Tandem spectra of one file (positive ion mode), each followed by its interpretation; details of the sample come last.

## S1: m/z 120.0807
- (53.039 m/z, 2)
- (56.050 m/z, 24) = C3H6N+ (loss of C5H4)
- (65.039 m/z, 1)
- (74.060 m/z, 33)
- (84.044 m/z, 2)
- (91.054 m/z, 7) = C7H7+ (loss of CH3N)
- (92.049 m/z, 2)
- (92.057 m/z, 2)
- (93.070 m/z, 13) = C7H9+ (loss of HCN)
- (95.049 m/z, 2)
- (102.055 m/z, 7)
- (103.054 m/z, 66) = C8H7+ (loss of NH3)
- (118.065 m/z, 1)
- (120.081 m/z, 100) = C8H10N+ (precursor)
Result: Composition C8H10N+; not identified further. Confidence 1.00. RT = 0.0 min

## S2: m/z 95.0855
- (53.039 m/z, 9) = C4H5+ (loss of C3H6)
- (55.018 m/z, 1)
- (55.055 m/z, 31) = C4H7+ (loss of C3H4)
- (62.990 m/z, 2)
- (65.039 m/z, 7) = C5H5+ (loss of C2H6)
- (67.054 m/z, 100) = C5H7+ (loss of C2H4)
- (68.050 m/z, 4)
- (77.038 m/z, 2)
- (80.062 m/z, 2)
- (91.054 m/z, 4)
- (93.070 m/z, 15)
- (95.086 m/z, 82) = C7H11+ (precursor)
Result: Composition C7H11+; not identified further. Possibly formed in the source. Confidence 1.00. RT = 0.0 min

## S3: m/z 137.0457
- (55.029 m/z, 1) = C2H3N2+ (loss of C3H2N2O)
- (67.054 m/z, 1)
- (81.070 m/z, 2)
- (82.040 m/z, 1) = C3H4N3+ (loss of C2HNO)
- (91.054 m/z, 3)
- (92.057 m/z, 1)
- (94.040 m/z, 7) = C4H4N3+ (loss of HNCO)
- (95.060 m/z, 1)
- (95.086 m/z, 1)
- (109.065 m/z, 1)
- (109.076 m/z, 1)
- (110.035 m/z, 12) = C4H4N3O+ (loss of HCN)
- (119.035 m/z, 10) = C5H3N4+ (loss of H2O)
- (137.046 m/z, 100) = C5H5N4O+ (precursor)
Result: Hypoxanthine, Oc1ncnc2nc[nH]c12; C5H4N4O, [M+H]+. No standard was run. Class: Imidazopyrimidines. Confidence 0.90. RT = 0.2 min.
Chance of each structure for C5H4N4O [M+H]+: Hypoxanthine, Oc1ncnc2nc[nH]c12 (0.90) | other (0.10)

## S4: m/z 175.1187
- (60.056 m/z, 43)
- (70.065 m/z, 100) = C4H8N+
- (71.049 m/z, 1) = C4H7O+
- (72.081 m/z, 4) = C4H10N+
- (112.087 m/z, 4) = C5H10N3+ (loss of CH5NO2)
- (114.102 m/z, 1)
- (115.086 m/z, 1) = C5H11N2O+ (loss of CH4N2O)
- (116.071 m/z, 35) = C5H10NO2+ (loss of CH5N3)
- (130.098 m/z, 15) = C5H12N3O+ (loss of CH3NO)
- (157.108 m/z, 2)
- (158.092 m/z, 10) = C6H12N3O2+ (loss of NH3)
- (175.119 m/z, 42) = C6H15N4O2+ (precursor)
Result: [M+H]+, C6H14N4O2, N=C(N)NCCCC(N)C(=O)O, Arginine [level 2] No standard was run, so an isomer is possible. RT = 0.2 min

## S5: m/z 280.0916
- (60.081 m/z, 3) = C3H10N+ protonated trimethylamine
- (71.073 m/z, 3)
- (86.096 m/z, 27) = C5H12N+
- (104.107 m/z, 93) = C5H14NO+ choline
- (146.982 m/z, 1) = C2H5NaO4P+
- (221.018 m/z, 100) = C5H11NaO6P+ (loss of C3H9N)
- (226.014 m/z, 1)
- (280.092 m/z, 75) = C8H20NNaO6P+ (precursor)
Result: Putatively Glycero-3-phosphocholine (C8H20NO6P, [M+Na]+): C[N+](C)(C)CCOP(=O)([O-])OCC(O)CO. Class: Glycerophospholipids. RT = 0.3 min

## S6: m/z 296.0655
- (60.081 m/z, 3)
- (71.073 m/z, 2)
- (86.096 m/z, 20) = C5H12N+
- (104.107 m/z, 100) = C5H14NO+ choline
- (164.930 m/z, 1)
- (169.986 m/z, 1)
- (236.992 m/z, 35) = C5H11KO6P+ (loss of C3H9N)
- (296.066 m/z, 53) = C8H20KNO6P+ (precursor)
Result: Glycero-3-phosphocholine, C[N+](C)(C)CCOP(=O)([O-])OCC(O)CO; C8H20NO6P, [M+K]+. No standard was run. Class: Glycerophospholipids. Confidence 0.95. RT = 0.3 min.
Chance of each structure for C8H20NO6P [M+K]+: Glycero-3-phosphocholine, C[N+](C)(C)CCOP(=O)([O-])OCC(O)CO (0.95) | other (0.05)

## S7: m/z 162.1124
- (56.050 m/z, 9) = C3H6N+
- (57.034 m/z, 2)
- (58.066 m/z, 1)
- (60.081 m/z, 31) = C3H10N+
- (84.044 m/z, 62) = C4H6NO+ (loss of C3H10O2)
- (85.028 m/z, 17) = C4H5O2+ (loss of C3H11NO)
- (102.055 m/z, 1)
- (102.091 m/z, 13) = C5H12NO+ (loss of C2H4O2)
- (103.039 m/z, 42) = C4H7O3+ (loss of C3H9N)
- (116.071 m/z, 27) = C5H10NO2+ (loss of C2H6O)
- (130.050 m/z, 13)
- (134.035 m/z, 1)
- (145.050 m/z, 4)
- (162.112 m/z, 100) = C7H16NO3+ (precursor)
Result: Composition C7H16NO3+; not identified further. Confidence 1.00. RT = 0.3 min

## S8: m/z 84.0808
- (55.055 m/z, 6) = C4H7+ (loss of CH3N)
- (56.050 m/z, 21) = C3H6N+ (loss of C2H4)
- (67.054 m/z, 1) = C5H7+ (loss of NH3)
- (82.065 m/z, 1)
- (84.081 m/z, 100) = C5H10N+ (precursor)
Result: Composition C5H10N+; not identified further. Confidence 1.00. RT = 0.3 min.
Chance of each structure: Prolinol, OCC1CCCN1 as [M+H-H2O]+ (0.07) | piperidin-3-ol, OC1CCCNC1 as [M+H-H2O]+ (0.07) | Tetrahydropyridine, C1=CNCCC1 as [M+H]+ (0.05) | other (0.81)

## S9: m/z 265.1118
- (60.081 m/z, 1)
- (70.065 m/z, 2)
- (81.045 m/z, 11) = C4H5N2+
- (104.107 m/z, 16)
- (112.896 m/z, 5)
- (122.071 m/z, 100) = C6H8N3+
- (144.048 m/z, 27) = C6H10NOS+
- (149.032 m/z, 2)
- (196.878 m/z, 4)
- (207.015 m/z, 1)
- (207.051 m/z, 2)
- (265.111 m/z, 3) = C12H17N4OS+ (precursor)
Result: Composition C12H17N4OS+; not identified further. Class: Diazines. Confidence 1.00. RT = 0.3 min

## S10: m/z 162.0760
- (56.050 m/z, 15) = C3H6N+
- (57.034 m/z, 1) = C3H5O+
- (60.081 m/z, 17)
- (84.044 m/z, 100) = C4H6NO+ (loss of C2H6O3)
- (85.028 m/z, 10) = C4H5O2+ (loss of C2H7NO2)
- (99.044 m/z, 1) = C5H7O2+ (loss of CH5NO2)
- (102.055 m/z, 2) = C4H8NO2+ (loss of C2H4O2)
- (102.091 m/z, 8)
- (103.039 m/z, 22) = C4H7O3+ (loss of C2H5NO)
- (116.071 m/z, 44) = C5H10NO2+ (loss of CH2O2)
- (130.050 m/z, 22) = C5H8NO3+ (loss of CH4O)
- (134.036 m/z, 3)
- (145.050 m/z, 7) = C6H9O4+ (loss of NH3)
- (162.076 m/z, 6) = C6H12NO4+ (precursor)
Result: [M+H]+ of Glutamic acid gamma methyl ester (C6H11NO4); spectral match. COC(=O)CCC(N)C(=O)O. RT = 0.3 min

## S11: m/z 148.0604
- (56.050 m/z, 4) = C3H6N+ (loss of C2H4O4)
- (74.006 m/z, 2)
- (84.044 m/z, 100) = C4H6NO+ (loss of CH2O2 + H2O)
- (85.028 m/z, 2) = C4H5O2+ (loss of CH5NO2)
- (85.084 m/z, 3)
- (102.055 m/z, 23) = C4H8NO2+ (loss of CH2O2)
- (130.050 m/z, 14) = C5H8NO3+ (loss of H2O)
- (148.061 m/z, 3) = C5H10NO4+ (precursor)
Result: glutamic acid, C5H9NO4, [M+H]+, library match (level 2). SMILES NC(CCC(=O)O)C(=O)O. (Carboxylic acids and derivatives). RT = 0.3 min

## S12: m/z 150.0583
- (56.050 m/z, 100) = C3H6N+ (loss of C2H6O2S)
- (61.011 m/z, 52) = C2H5S+ (loss of C3H7NO2)
- (62.982 m/z, 1)
- (74.024 m/z, 6) = C2H4NO2+ (loss of C3H8S)
- (74.060 m/z, 6) = C3H8NO+ (loss of C2H4OS)
- (84.044 m/z, 5) = C4H6NO+ (loss of CH6OS)
- (85.028 m/z, 2) = C4H5O2+ (loss of CH7NS)
- (87.026 m/z, 11) = C4H7S+ (loss of CH5NO2)
- (102.055 m/z, 22) = C4H8NO2+ (loss of CH4S)
- (104.053 m/z, 70) = C4H10NS+ (loss of CH2O2)
- (105.037 m/z, 1) = C4H9OS+ (loss of CH3NO)
- (120.003 m/z, 1)
- (133.032 m/z, 53) = C5H9O2S+ (loss of NH3)
- (150.058 m/z, 8) = C5H12NO2S+ (precursor)
Result: Level 2: Methionine | C5H11NO2S | [M+H]+ | CSCCC(N)C(=O)O. Compound class: Carboxylic acids and derivatives. RT = 0.3 min

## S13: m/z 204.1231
- (57.034 m/z, 1) = C3H5O+
- (60.081 m/z, 13) = C3H10N+ protonated trimethylamine
- (84.044 m/z, 1)
- (84.081 m/z, 2) = C5H10N+
- (85.028 m/z, 100) = C4H5O2+ acylcarnitine marker
- (138.055 m/z, 1)
- (144.102 m/z, 3) = C7H14NO2+ (loss of C2H4O2)
- (145.050 m/z, 8) = C6H9O4+ (loss of C3H9N)
- (158.117 m/z, 1)
- (204.123 m/z, 28) = C9H18NO4+ (precursor)
Result: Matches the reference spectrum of Acetylcarnitine. Formula C9H17NO4, ion [M+H]+, structure CC(=O)OC(CC(=O)[O-])C[N+](C)(C)C. Belongs to Lipids and lipid-like molecules / Fatty Acyls. RT = 0.3 min

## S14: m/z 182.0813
- (91.054 m/z, 26) = C7H7+ (loss of C2H5NO3)
- (95.049 m/z, 10) = C6H7O+ (loss of C3H5NO2)
- (103.054 m/z, 1) = C8H7+ (loss of CH5NO3)
- (107.049 m/z, 1) = C7H7O+ (loss of C2H5NO2)
- (109.065 m/z, 1) = C7H9O+ (loss of C2H3NO2)
- (118.065 m/z, 1) = C8H8N+ (loss of CH2O2 + H2O)
- (119.049 m/z, 36) = C8H7O+ (loss of CH5NO2)
- (121.065 m/z, 1) = C8H9O+ (loss of CH3NO2)
- (123.044 m/z, 48) = C7H7O2+ (loss of C2H5NO)
- (136.076 m/z, 100) = C8H10NO+ (loss of CH2O2)
- (147.044 m/z, 17) = C9H7O2+ (loss of H2O + NH3)
- (165.055 m/z, 37) = C9H9O3+ (loss of NH3)
- (182.081 m/z, 4) = C9H12NO3+ (precursor)
Result: Tyrosine, C9H11NO3, [M+H]+, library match (level 2). SMILES NC(Cc1ccc(O)cc1)C(=O)O. (Organic acids and derivatives / Carboxylic acids and derivatives). RT = 0.3 min

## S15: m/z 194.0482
- (58.995 m/z, 14) = C2H3S+
- (84.044 m/z, 8) = C4H6NO+
- (84.081 m/z, 8) = C5H10N+
- (100.022 m/z, 50) = C4H6NS+ (loss of C2H6O4)
- (102.037 m/z, 13) = C4H8NS+ (loss of C2H4O4)
- (112.021 m/z, 65) = C5H6NS+ (loss of CH6O4)
- (120.081 m/z, 12)
- (130.032 m/z, 68) = C5H8NOS+ (loss of CH2O2 + H2O)
- (146.027 m/z, 29) = C5H8NO2S+ (loss of CH4O2)
- (158.027 m/z, 100) = C6H8NO2S+ (loss of 2 H2O)
- (158.081 m/z, 15)
- (176.038 m/z, 16) = C6H10NO3S+ (loss of H2O)
- (176.092 m/z, 13)
- (194.048 m/z, 8) = C6H12NO4S+ (precursor)
Result: Likely formula C6H11NO4S ([M+H]+, ion C6H12NO4S+). Class: Carboxylic acids and derivatives. Confidence 0.93. RT = 0.4 min.
Chance of each structure for C6H11NO4S [M+H]+: 2-(1,2-dihydroxyethyl)-1,3-thiazolidine-4-carboxylic acid, O=C(O)C1CSC(C(O)CO)N1 (0.16) | other (0.84)

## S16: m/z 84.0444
- (53.003 m/z, 1)
- (55.055 m/z, 3)
- (56.050 m/z, 50) = C3H6N+ (loss of CO)
- (67.054 m/z, 2)
- (69.057 m/z, 1)
- (84.044 m/z, 100) = C4H6NO+ (precursor)
Result: Composition C4H6NO+; not identified further. Possibly formed in the source. Confidence 0.99. RT = 0.4 min

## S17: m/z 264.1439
- (70.065 m/z, 47) = C4H8N+
- (84.081 m/z, 17) = C5H10N+
- (86.096 m/z, 33) = C5H12N+
- (87.032 m/z, 19)
- (98.096 m/z, 14) = C6H12N+
- (104.107 m/z, 14) = C5H14NO+
- (112.896 m/z, 10)
- (131.058 m/z, 22)
- (182.118 m/z, 26) = C10H16NO2+ (loss of CH6O4)
- (200.128 m/z, 90) = C10H18NO3+ (loss of CH2O2 + H2O)
- (218.138 m/z, 22) = C10H20NO4+ (loss of CH2O2)
- (228.123 m/z, 58) = C11H18NO4+ (loss of 2 H2O)
- (246.134 m/z, 100) = C11H20NO5+ (loss of H2O)
- (264.142 m/z, 13) = C11H22NO6+ (precursor)
Result: Likely formula C11H21NO6 ([M+H]+, ion C11H22NO6+). Class: Carboxylic acids and derivatives. Confidence 0.97. RT = 0.4 min.
Chance of each structure for C11H21NO6 [M+H]+: CC(C)CC(NCC(=O)C(O)C(O)CO)C(=O)O (0.42) | CC(C)CC(NCC1(O)OCC(O)C1O)C(=O)O (in silico) (0.06) | CCC(C)C(NCC(=O)C(O)C(O)CO)C(=O)O (0.04) | other (0.48)

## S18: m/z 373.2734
- (70.065 m/z, 14)
- (81.070 m/z, 14) = C6H9+
- (93.070 m/z, 13) = C7H9+
- (105.070 m/z, 15) = C8H9+
- (107.086 m/z, 13) = C8H11+
- (119.086 m/z, 15) = C9H11+
- (145.101 m/z, 15) = C11H13+
- (159.117 m/z, 19) = C12H15+
- (180.904 m/z, 23)
- (194.920 m/z, 16)
- (196.878 m/z, 26)
- (337.252 m/z, 12) = C24H33O+ (loss of 2 H2O)
- (355.263 m/z, 100) = C24H35O2+ (loss of H2O)
- (373.273 m/z, 18) = C24H37O3+ (precursor)
Result: The ion is best explained as C24H37O3+. RT = 0.4 min

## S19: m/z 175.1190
- (60.056 m/z, 44)
- (70.065 m/z, 100) = C4H8N+
- (71.049 m/z, 2) = C4H7O+
- (72.081 m/z, 6) = C4H10N+
- (112.087 m/z, 5) = C5H10N3+ (loss of CH5NO2)
- (114.103 m/z, 1)
- (115.087 m/z, 1) = C5H11N2O+ (loss of CH4N2O)
- (116.071 m/z, 36) = C5H10NO2+ (loss of CH5N3)
- (130.097 m/z, 15) = C5H12N3O+ (loss of CH3NO)
- (157.108 m/z, 2)
- (158.092 m/z, 10) = C6H12N3O2+ (loss of NH3)
- (175.119 m/z, 45) = C6H15N4O2+ (precursor)
Result: C6H14N4O2, seen as [M+H]+. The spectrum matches Arginine, N=C(N)NCCCC(N)C(=O)O (MSI level 2). RT = 0.4 min

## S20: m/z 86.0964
- (53.002 m/z, 5)
- (56.050 m/z, 3) = C3H6N+ (loss of C2H6)
- (57.058 m/z, 10)
- (58.065 m/z, 5) = C3H8N+ (loss of C2H4)
- (59.088 m/z, 1)
- (69.034 m/z, 8)
- (69.070 m/z, 43) = C5H9+ (loss of NH3)
- (86.096 m/z, 100) = C5H12N+ (precursor)
Result: Composition C5H12N+; not identified further. Confidence 1.00. RT = 0.5 min

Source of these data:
Source: Mus musculus
Instrument: Q Exactive
Time: 12 days post infection
Method: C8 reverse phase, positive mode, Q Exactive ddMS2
Health: healthy
Material: small intestine tissue
Treatment: uninfected control
Distance from anus: 10 cm
Setting: ileum
Study: Mice GIMap Small-Intestine Positive
